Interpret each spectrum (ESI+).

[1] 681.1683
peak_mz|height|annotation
69.033|3|
71.049|2|
83.049|1|
85.028|2|
87.008|1|
105.018|1|
111.044|3|
129.054|10|C6H9O3+
215.055|6|C9H11O6+
233.066|7|C9H13O7+
259.108|1|
301.119|2|
303.051|100|C15H11O7+
319.130|2|
337.140|1|
449.110|43|C21H21O11+
535.109|2|
681.168|12|C30H33O18+ precursor
-> C30H33O18+; most likely C30H32O18 as [M+H]+. No structure assigned. Class: Flavonoids.

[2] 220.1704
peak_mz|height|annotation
117.057|16|C8H7N+•
118.065|46|C8H8N+
130.065|14|
132.081|15|C9H10N+
146.097|13|C10H12N+
162.092|12|C10H12NO+
176.107|9|C11H14NO+
176.144|45|C12H18N+
190.123|8|C12H16NO+
220.171|100|C14H22NO+ precursor
-> C14H22NO+; most likely C14H21NO as [M+H]+. No structure assigned.
Structure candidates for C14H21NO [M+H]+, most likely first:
4-(4-butylphenyl)morpholine, CCCCc1ccc(N2CCOCC2)cc1, p=0.14
4-[4-(2-methylpropyl)phenyl]morpholine, CC(C)Cc1ccc(N2CCOCC2)cc1, p=0.05
4-[3-(2-methylpropyl)phenyl]morpholine, CC(C)Cc1cccc(N2CCOCC2)c1, p=0.04
not listed, p=0.77

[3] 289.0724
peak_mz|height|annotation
65.039|5|
77.039|8|
107.050|44|C7H7O+
115.054|10|
121.029|16|C7H5O2+
141.070|10|
149.024|67|C8H5O3+
153.019|89|C7H5O4+
167.035|6|C8H7O4+
169.066|9|
195.030|8|C9H7O5+ (*C1Oc2cc(O)cc(O)c2C(=O)C1O)
197.061|13|C13H9O2+
215.072|100|
225.056|5|
242.059|5|
243.067|70|
271.062|24|C15H11O5+
289.073|28|C15H13O6+ precursor
-> [M+H]+ of Dihydrokaempferol (C15H12O6); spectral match. O=C1c2c(O)cc(O)cc2OC(c2ccc(O)cc2)C1O No standard was run, so an isomer is possible. Belongs to Flavonoids. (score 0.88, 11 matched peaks).

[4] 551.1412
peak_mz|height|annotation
69.034|1|
97.029|2|
115.039|2|
133.050|3|
229.072|2|
287.057|100|C15H11O6+
383.078|1|
419.099|6|C20H19O10+
551.140|2|C25H27O14+ precursor
-> C25H27O14+; most likely C25H26O14 as [M+H]+. No structure assigned. Class: Flavonoids.

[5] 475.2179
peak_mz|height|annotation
149.096|34|C10H13O+
191.144|26|C13H19O+
209.154|100|C13H21O2+
227.164|25|C13H23O3+
-> Ion formula C22H35O11+; adduct and structure open.
Structure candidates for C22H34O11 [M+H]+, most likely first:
CC1=CC(=O)CC(C)(C)C1(O)CCC(C)OC1OC(COC(=O)CC(=O)O)C(O)C(O)C1O (in silico), p=0.12
not listed, p=0.88

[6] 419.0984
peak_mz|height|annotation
73.029|2|C3H5O2+
121.029|1|C7H5O2+
153.019|4|C7H5O4+
165.019|2|C8H5O4+
213.055|1|C13H9O3+
258.054|1|
287.057|100|
-> C20H18O10, seen as [M+H]+. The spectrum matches Kaempferol-3-O-arabinoside, c1c(O)cc(O)c2c(=O)c(OC3OCC(O)C(O)C3O)c(-c3ccc(O)cc3)oc12 (MSI level 2). Could also be Juglanin (O=c1c(OC2OC(CO)C(O)C2O)c(-c2ccc(O)cc2)oc2cc(O)cc(O)c12). Belongs to Phenylpropanoids and polyketides / Flavonoids. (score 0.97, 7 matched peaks).

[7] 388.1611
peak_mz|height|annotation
85.028|71|C4H5O2+
105.019|41|C3H5O4+
127.039|100|C6H7O3+
145.049|64|C6H9O4+
159.029|39|C6H7O5+
231.051|62|C9H11O7+
249.061|40|C9H13O8+
388.161|75|C17H26NO9+ precursor
-> C17H26NO9+; most likely C17H22O9 as [M+NH4]+. No structure assigned. Class: Organooxygen compounds.
Structure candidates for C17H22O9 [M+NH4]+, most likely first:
O=C(O)CC(=O)OCC1OC(OCCc2ccccc2)C(O)C(O)C1O (in silico), p=0.19
not listed, p=0.81

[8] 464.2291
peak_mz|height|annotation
91.055|30|C7H7+
119.049|76|C8H7O+
147.044|31|C9H7O2+
151.076|72|C9H11O2+
161.060|58|C10H9O2+
175.076|24|C11H11O2+
179.071|100|C10H11O3+
181.087|73|C10H13O3+
191.071|29|C11H11O3+
192.079|24|C11H12O3+•
194.095|32|C11H14O3+•
205.087|78|C12H13O3+
206.095|40|C12H14O3+•
224.106|33|C12H16O4+•
235.098|27|C13H15O4+
373.166|30|C21H25O6+
385.167|38|C22H25O6+
464.231|70|C24H34NO8+ precursor
-> C24H34NO8+; most likely C24H30O8 as [M+NH4]+. No structure assigned.
